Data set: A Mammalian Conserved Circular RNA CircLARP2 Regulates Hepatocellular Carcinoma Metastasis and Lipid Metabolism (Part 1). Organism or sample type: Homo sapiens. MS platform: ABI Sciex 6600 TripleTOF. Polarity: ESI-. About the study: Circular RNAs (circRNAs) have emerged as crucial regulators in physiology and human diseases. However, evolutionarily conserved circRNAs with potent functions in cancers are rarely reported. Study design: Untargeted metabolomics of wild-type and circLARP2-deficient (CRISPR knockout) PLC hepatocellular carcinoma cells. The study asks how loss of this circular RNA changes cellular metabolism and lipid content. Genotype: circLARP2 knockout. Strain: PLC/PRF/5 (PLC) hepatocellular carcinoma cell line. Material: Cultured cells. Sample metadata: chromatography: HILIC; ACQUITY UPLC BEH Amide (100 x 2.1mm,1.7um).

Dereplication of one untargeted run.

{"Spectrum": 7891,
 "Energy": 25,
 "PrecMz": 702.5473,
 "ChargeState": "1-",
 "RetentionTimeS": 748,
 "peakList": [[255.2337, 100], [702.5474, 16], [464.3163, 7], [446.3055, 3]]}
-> Composition C39H77NO7P-; not identified further. Class: Glycerophospholipids.
Peak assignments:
  255.2337 C16H31O2-
  464.3163 C23H47NO6P-
  702.5474 C39H77NO7P- precursor

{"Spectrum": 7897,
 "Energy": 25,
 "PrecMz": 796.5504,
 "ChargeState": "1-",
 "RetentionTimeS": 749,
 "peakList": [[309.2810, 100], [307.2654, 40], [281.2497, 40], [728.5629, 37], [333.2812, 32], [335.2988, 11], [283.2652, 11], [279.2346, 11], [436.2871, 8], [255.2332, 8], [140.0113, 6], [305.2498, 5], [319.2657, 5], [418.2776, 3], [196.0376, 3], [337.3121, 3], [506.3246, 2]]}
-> Composition C42H80NNaO9P-; not identified further. Class: Glycerophospholipids. This ion alone may not settle the call.
Peak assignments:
  255.2332 C16H31O2-
  279.2346 C18H31O2-
  281.2497 C18H33O2-
  283.2652 C18H35O2-
  305.2498 C20H33O2-
  307.2654 C20H35O2-
  309.2810 C20H37O2-
  319.2657 C21H35O2-
  333.2812 C22H37O2-
  436.2871 C28H38NO3-
  728.5629 C41H79NO7P- (CHNaO2 lost)

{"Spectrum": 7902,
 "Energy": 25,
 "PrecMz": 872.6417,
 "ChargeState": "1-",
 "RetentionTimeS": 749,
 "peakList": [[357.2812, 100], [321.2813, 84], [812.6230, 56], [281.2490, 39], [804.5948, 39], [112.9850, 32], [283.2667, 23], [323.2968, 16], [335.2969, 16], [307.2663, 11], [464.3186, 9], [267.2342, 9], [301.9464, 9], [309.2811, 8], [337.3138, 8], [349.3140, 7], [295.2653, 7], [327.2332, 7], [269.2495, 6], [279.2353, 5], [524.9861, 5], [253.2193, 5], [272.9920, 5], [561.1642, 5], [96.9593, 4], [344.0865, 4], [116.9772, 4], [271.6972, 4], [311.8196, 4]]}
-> PC 39:2, C47H90NO8P, [M+HCOO]-; phosphatidylcholine by its class-specific fragments.
Peak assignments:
  267.2342 C17H31O2-
  269.2495 C17H33O2-
  281.2490 C18H33O2-
  295.2653 C19H35O2-
  309.2811 C20H37O2-
  321.2813 C21H37O2-
  323.2968 C21H39O2-
  327.2332 C22H31O2-
  335.2969 C22H39O2-
  357.2812 C24H37O2-
  464.3186 C30H42NO3-
  804.5948 C47H83NO7P- (CH8O3 lost)

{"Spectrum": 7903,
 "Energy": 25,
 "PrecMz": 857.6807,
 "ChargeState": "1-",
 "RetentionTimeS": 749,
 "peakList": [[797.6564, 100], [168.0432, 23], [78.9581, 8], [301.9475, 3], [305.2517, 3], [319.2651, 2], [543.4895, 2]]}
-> sphingomyelin; SM 42:2;O2; C47H93N2O6P; [M+HCOO]-.
Peak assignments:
  168.0432 C4H11NO4P-
  797.6564 C46H90N2O6P- (C2H4O2 lost)

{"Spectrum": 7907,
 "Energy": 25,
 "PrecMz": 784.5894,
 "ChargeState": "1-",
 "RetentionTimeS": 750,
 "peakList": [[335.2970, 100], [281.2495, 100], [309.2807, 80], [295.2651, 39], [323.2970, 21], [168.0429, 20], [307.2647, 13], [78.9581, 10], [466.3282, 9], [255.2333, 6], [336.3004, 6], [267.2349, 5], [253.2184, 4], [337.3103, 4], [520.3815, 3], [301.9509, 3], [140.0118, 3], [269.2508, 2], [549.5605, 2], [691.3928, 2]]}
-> Lipid: PE 39:2 (C44H84NO8P, [M-H]-). Only the total of carbons and double bonds is known.
Peak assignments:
  168.0429 C4H11NO4P-
  255.2333 C16H31O2-
  281.2495 C18H33O2-
  295.2651 C19H35O2-
  307.2647 C20H35O2-
  309.2807 C20H37O2-
  323.2970 C21H39O2-
  335.2970 C22H39O2-

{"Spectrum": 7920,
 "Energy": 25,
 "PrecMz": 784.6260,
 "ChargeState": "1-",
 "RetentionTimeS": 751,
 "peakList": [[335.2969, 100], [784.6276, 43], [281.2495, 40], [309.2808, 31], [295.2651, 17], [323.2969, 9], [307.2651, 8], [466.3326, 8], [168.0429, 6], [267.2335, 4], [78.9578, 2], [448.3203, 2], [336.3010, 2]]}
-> Likely formula C45H88NO7P ([M-H]-, ion C45H87NO7P-). Class: Glycerophospholipids.
Peak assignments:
  168.0429 C4H11NO4P-
  267.2335 C17H31O2-
  281.2495 C18H33O2-
  295.2651 C19H35O2-
  307.2651 C20H35O2-
  309.2808 C20H37O2-
  323.2969 C21H39O2-
  335.2969 C22H39O2-
  466.3326 C23H49NO6P-
  784.6276 C45H87NO7P- precursor

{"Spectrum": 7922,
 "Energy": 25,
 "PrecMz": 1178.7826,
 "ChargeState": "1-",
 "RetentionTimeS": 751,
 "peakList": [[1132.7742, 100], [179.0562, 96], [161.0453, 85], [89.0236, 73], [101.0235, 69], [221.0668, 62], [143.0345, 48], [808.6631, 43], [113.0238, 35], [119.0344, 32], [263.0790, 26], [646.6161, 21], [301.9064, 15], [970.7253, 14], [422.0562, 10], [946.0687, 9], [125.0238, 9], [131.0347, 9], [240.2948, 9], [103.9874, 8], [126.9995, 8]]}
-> Composition C61H112NO20-; not identified further. Class: Sphingolipids.
Peak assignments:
  113.0238 C5H5O3-
  119.0344 C4H7O4-
  125.0238 C6H5O3-
  131.0347 C5H7O4-
  143.0345 C6H7O4-
  161.0453 C6H9O5-
  179.0562 C6H11O6-
  221.0668 C8H13O7-
  263.0790 C10H15O8-
  970.7253 C54H100NO13-
  1132.7742 C60H110NO18- (CH2O2 lost)

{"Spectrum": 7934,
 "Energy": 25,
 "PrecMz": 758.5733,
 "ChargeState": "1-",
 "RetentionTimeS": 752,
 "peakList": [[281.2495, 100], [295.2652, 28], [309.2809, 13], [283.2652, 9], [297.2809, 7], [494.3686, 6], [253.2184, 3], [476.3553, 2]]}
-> Level 3: PE 37:1 | C42H82NO8P | [M-H]-. Sum composition; the individual chains are not resolved.
Peak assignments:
  281.2495 C18H33O2-
  283.2652 C18H35O2-
  295.2652 C19H35O2-
  297.2809 C19H37O2-
  309.2809 C20H37O2-

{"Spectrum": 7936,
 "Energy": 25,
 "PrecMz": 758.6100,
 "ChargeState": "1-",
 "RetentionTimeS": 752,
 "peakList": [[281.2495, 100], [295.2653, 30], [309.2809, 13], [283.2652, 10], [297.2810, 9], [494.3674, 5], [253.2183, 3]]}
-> Composition C43H85NO7P-; not identified further. Class: Glycerophospholipids.
Peak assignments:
  281.2495 C18H33O2-
  283.2652 C18H35O2-
  295.2653 C19H35O2-
  297.2810 C19H37O2-
  309.2809 C20H37O2-

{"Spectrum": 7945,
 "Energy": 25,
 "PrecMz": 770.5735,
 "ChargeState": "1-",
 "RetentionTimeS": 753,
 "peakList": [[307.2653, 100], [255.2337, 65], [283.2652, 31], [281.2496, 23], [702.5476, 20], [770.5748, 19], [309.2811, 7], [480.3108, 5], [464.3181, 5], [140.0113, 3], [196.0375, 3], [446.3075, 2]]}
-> Head-group and chain ions give phosphatidylethanolamine: PE 18:0_20:2, C43H82NO8P, [M-H]-. Chain lengths come from the fragments; sn-positions and double-bond positions are open.
Peak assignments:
  255.2337 C16H31O2-
  281.2496 C18H33O2-
  283.2652 C18H35O2-
  307.2653 C20H35O2-
  309.2811 C20H37O2-
  480.3108 C23H47NO7P-
  702.5476 C39H77NO7P- (C4H4O lost)
  770.5748 C43H81NO8P- precursor

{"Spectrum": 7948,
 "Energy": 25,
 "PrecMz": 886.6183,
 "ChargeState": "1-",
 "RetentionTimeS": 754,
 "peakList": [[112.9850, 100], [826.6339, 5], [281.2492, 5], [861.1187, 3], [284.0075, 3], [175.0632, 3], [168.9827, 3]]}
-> Composition C46H90NNaO11P-; not identified further. This ion alone may not settle the call.
Peak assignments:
  112.9850 C2H2NaO4-
  281.2492 C18H33O2-

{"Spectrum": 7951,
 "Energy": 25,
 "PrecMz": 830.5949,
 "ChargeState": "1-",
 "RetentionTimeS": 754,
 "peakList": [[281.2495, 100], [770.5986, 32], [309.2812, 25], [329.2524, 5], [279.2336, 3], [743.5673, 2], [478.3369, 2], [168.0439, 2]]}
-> Composition C45H85NO10P-; not identified further. Class: Glycerophospholipids.
Peak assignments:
  281.2495 C18H33O2-
  309.2812 C20H37O2-

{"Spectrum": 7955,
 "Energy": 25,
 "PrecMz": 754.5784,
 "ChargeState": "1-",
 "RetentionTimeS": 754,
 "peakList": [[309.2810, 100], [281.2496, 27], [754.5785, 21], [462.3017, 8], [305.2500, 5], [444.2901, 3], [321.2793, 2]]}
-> Composition C43H81NO7P-; not identified further. Class: Glycerophospholipids.
Peak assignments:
  281.2496 C18H33O2-
  305.2500 C20H33O2-
  309.2810 C20H37O2-
  462.3017 C23H45NO6P-
  754.5785 C43H81NO7P- precursor

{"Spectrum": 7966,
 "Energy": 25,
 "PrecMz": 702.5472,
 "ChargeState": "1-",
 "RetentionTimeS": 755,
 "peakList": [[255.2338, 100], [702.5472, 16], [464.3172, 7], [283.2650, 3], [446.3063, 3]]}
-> Composition C39H77NO7P-; not identified further. Class: Glycerophospholipids.
Peak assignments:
  255.2338 C16H31O2-
  464.3172 C23H47NO6P-
  702.5472 C39H77NO7P- precursor

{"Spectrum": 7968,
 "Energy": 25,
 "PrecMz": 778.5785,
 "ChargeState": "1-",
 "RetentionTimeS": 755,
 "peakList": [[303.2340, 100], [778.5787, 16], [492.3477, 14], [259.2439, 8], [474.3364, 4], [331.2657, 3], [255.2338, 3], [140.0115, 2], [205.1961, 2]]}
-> Likely formula C45H82NO7P ([M-H]-, ion C45H81NO7P-). Class: Glycerophospholipids.
Peak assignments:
  259.2439 C19H31-
  303.2340 C20H31O2-
  492.3477 C25H51NO6P-
  778.5787 C45H81NO7P- precursor

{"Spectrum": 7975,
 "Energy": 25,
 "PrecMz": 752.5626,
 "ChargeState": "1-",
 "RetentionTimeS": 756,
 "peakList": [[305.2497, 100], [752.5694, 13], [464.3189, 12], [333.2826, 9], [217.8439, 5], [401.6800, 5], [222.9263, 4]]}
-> Likely formula C43H80NO7P ([M-H]-, ion C43H79NO7P-). Class: Glycerophospholipids.
Peak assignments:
  305.2497 C20H33O2-
  752.5694 C43H79NO7P- precursor

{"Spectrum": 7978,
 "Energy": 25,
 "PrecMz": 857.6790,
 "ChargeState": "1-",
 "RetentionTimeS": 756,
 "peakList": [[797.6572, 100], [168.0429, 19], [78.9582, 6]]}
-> [M+HCOO]- of SM 42:2;O2, C47H93N2O6P.
Peak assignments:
  168.0429 C4H11NO4P-
  797.6572 C46H90N2O6P- (C2H4O2 lost)

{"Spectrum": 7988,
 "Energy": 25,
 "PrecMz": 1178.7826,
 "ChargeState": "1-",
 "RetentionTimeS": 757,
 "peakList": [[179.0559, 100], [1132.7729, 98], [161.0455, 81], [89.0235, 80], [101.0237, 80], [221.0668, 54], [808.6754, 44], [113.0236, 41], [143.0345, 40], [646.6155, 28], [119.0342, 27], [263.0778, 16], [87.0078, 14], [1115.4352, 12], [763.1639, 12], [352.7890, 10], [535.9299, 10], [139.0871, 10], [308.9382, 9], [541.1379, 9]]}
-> Composition C61H112NO20-; not identified further. Class: Sphingolipids.
Peak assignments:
  143.0345 C6H7O4-
  161.0455 C6H9O5-
  179.0559 C6H11O6-
  221.0668 C8H13O7-
  263.0778 C10H15O8-
  1132.7729 C60H110NO18- (CH2O2 lost)
